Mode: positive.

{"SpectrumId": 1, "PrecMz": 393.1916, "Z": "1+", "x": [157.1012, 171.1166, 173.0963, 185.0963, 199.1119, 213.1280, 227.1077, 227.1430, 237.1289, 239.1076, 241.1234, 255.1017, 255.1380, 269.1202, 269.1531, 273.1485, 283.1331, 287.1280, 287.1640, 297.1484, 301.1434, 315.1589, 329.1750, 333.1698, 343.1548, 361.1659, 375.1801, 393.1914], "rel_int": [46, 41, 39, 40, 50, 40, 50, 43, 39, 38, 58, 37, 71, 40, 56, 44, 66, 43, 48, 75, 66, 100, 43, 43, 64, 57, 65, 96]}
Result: Peaks explained: 315.1589 C19H23O4+, 297.1484 C19H21O3+. Ion formula C21H29O7+; adduct and structure open. RT = 7.6 min

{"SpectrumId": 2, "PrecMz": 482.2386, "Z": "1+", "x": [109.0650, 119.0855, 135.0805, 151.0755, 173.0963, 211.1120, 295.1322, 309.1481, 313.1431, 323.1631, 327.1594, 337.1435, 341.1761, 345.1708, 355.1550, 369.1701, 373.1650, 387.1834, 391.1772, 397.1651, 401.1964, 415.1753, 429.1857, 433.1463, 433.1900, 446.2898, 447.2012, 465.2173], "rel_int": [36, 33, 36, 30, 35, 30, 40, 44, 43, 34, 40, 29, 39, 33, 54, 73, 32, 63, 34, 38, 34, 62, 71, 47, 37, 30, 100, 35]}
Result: Main product ions: 447.2012 C24H31O8+, 369.1701 C22H25O5+. Ion formula C24H36NO9+; adduct and structure open. RT = 7.6 min

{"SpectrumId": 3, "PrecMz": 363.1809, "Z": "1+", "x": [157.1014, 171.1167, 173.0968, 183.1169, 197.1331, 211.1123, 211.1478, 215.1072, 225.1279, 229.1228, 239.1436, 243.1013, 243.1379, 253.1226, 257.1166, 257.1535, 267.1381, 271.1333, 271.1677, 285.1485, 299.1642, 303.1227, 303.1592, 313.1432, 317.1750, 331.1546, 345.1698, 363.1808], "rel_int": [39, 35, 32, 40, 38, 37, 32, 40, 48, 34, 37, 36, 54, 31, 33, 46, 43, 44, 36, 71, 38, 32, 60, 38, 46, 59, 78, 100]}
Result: Fragment formulas: 345.1698 C20H25O5+, 331.1546 C19H23O5+, 303.1592 C18H23O4+, 285.1485 C18H21O3+. Ion formula C20H27O6+; adduct and structure open. RT = 7.6 min

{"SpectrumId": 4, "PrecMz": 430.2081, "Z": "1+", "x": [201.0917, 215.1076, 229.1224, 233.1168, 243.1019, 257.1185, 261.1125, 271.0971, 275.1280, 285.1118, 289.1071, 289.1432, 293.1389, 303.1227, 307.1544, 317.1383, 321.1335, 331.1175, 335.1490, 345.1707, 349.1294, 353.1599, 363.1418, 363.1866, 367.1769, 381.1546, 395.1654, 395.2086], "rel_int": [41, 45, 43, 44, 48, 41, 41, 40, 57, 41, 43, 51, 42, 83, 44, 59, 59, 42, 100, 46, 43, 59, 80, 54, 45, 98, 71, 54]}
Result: Main product ions: 381.1546 C19H25O8+, 335.1490 C18H23O6+, 317.1383 C18H21O5+, 303.1227 C17H19O5+. C20H32NO9+; most likely C20H28O9 as [M+NH4]+. No structure assigned. RT = 7.6 min

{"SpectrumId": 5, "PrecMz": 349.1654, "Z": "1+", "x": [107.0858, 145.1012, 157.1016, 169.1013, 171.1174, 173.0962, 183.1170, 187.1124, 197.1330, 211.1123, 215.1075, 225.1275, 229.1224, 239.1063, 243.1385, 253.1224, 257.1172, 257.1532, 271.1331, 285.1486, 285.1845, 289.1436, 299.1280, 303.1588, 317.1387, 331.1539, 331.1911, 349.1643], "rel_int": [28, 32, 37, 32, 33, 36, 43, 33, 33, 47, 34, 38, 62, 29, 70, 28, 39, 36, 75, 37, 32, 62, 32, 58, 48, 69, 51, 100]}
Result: Peaks explained: 331.1539 C19H23O5+, 289.1436 C17H21O4+, 271.1331 C17H19O3+, 243.1385 C16H19O2+. Ion formula C19H25O6+; adduct and structure open. RT = 7.6 min

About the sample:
Source given for the study: environmental samples
MS platform: Q Exactive
Preparation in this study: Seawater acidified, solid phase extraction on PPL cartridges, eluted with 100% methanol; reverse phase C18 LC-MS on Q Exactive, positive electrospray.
Extract: solid phase extraction (PPL), methanol
Method: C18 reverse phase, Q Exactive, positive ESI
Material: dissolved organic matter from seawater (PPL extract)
Data set: Lab ETNP 2017 and 2018
